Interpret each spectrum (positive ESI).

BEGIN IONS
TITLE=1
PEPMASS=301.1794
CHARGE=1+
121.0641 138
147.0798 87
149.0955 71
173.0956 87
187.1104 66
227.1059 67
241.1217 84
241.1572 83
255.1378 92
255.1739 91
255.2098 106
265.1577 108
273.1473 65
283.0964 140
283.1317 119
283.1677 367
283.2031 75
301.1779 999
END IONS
Composition C19H25O3+; not identified further. Estimated probability 1.00. Retention 15.8 min.
Assigned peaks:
301.1779: precursor
283.1677: C19H23O2+ loss of H2O
273.1473: C17H21O3+ loss of C2H4
265.1577: C19H21O+ loss of 2 H2O
255.1739: C18H23O+ loss of CH2O2
255.1378: C17H19O2+ loss of C2H6O
241.1572: C17H21O+ loss of C2H4O2
241.1217: C16H17O2+ loss of C3H8O
227.1059: C15H15O2+ loss of C4H10O
187.1104: C13H15O+ loss of C6H10O2
173.0956: C12H13O+ loss of C7H12O2
149.0955: C10H13O+ loss of C9H12O2
147.0798: C10H11O+ loss of C9H14O2
121.0641: C8H9O+ loss of C11H16O2
Chance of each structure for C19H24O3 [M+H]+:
CC12C=CC(=O)C=C1CCC1C2C(O)CC2(C)C(=O)CCC12 (0.12)
Testolactone, CC12CCC3C(CCC4=CC(=O)C=CC43C)C1CCC(=O)O2 (0.05)
none of these (0.83)

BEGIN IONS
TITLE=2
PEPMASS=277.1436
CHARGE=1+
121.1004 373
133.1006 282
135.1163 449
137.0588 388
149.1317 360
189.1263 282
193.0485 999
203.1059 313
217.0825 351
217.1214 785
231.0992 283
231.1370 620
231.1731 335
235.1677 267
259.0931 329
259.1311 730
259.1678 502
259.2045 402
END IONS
Composition C16H21O4+; not identified further. Estimated probability 0.97. Retention 16.0 min.
Assigned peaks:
259.1311: C16H19O3+ loss of H2O
231.1370: C15H19O2+ loss of CH2O2
217.1214: C14H17O2+ loss of C2H4O2
203.1059: C13H15O2+ loss of C3H6O2
193.0485: C10H9O4+ loss of C6H12
189.1263: C13H17O+ loss of C3H4O3
149.1317: C11H17+ loss of C5H4O4
137.0588: C8H9O2+ loss of C8H12O2
135.1163: C10H15+ loss of C6H6O4
133.1006: C10H13+ loss of C6H8O4
121.1004: C9H13+ loss of C7H8O4

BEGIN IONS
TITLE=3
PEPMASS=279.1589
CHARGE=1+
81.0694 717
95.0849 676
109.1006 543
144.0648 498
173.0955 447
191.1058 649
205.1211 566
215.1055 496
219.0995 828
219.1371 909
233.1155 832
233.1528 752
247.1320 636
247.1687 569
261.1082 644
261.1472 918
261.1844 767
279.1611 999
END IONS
Composition C16H23O4+; not identified further. Estimated probability 0.98. Retention 15.9 min.
Assigned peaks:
279.1611: precursor
261.1472: C16H21O3+ loss of H2O
247.1320: C15H19O3+ loss of CH4O
233.1528: C15H21O2+ loss of CH2O2
233.1155: C14H17O3+ loss of C2H6O
219.1371: C14H19O2+ loss of C2H4O2
215.1055: C14H15O2+ loss of C2H8O2
205.1211: C13H17O2+ loss of C3H6O2
191.1058: C12H15O2+ loss of C4H8O2
173.0955: C12H13O+ loss of C4H10O3
109.1006: C8H13+ loss of C8H10O4
95.0849: C7H11+ loss of C9H12O4
81.0694: C6H9+ loss of C10H14O4

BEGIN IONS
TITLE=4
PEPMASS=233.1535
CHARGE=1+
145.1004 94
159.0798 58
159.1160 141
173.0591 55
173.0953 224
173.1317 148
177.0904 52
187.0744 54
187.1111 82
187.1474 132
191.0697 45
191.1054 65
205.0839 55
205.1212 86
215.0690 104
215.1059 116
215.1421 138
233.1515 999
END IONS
Composition C15H21O2+; not identified further. Estimated probability 1.00. Retention 15.8 min.
Assigned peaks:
233.1515: precursor
215.1421: C15H19O+ loss of H2O
205.1212: C13H17O2+ loss of C2H4
191.1054: C12H15O2+ loss of C3H6
187.1474: C14H19+ loss of CH2O2
187.1111: C13H15O+ loss of C2H6O
177.0904: C11H13O2+ loss of C4H8
173.1317: C13H17+ loss of C2H4O2
173.0953: C12H13O+ loss of C3H8O
159.1160: C12H15+ loss of C3H6O2
159.0798: C11H11O+ loss of C4H10O
145.1004: C11H13+ loss of C4H8O2

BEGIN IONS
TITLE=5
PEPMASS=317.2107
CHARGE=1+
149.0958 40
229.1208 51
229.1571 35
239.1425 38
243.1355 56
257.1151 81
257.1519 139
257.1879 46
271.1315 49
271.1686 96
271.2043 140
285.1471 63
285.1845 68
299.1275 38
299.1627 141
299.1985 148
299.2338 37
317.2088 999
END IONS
Composition C20H29O3+; not identified further. Estimated probability 0.98. Retention 15.8 min.
Assigned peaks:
317.2088: precursor
299.1985: C20H27O2+ loss of H2O
285.1845: C19H25O2+ loss of CH4O
271.2043: C19H27O+ loss of CH2O2
271.1686: C18H23O2+ loss of C2H6O
257.1879: C18H25O+ loss of C2H4O2
257.1519: C17H21O2+ loss of C3H8O
239.1425: C17H19O+ loss of C3H10O2
229.1571: C16H21O+ loss of C4H8O2
229.1208: C15H17O2+ loss of C5H12O
149.0958: C10H13O+ loss of C10H16O2

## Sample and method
Source given for the study: environmental samples
Mass spectrometer: LTQ Orbitrap Elite
Sample: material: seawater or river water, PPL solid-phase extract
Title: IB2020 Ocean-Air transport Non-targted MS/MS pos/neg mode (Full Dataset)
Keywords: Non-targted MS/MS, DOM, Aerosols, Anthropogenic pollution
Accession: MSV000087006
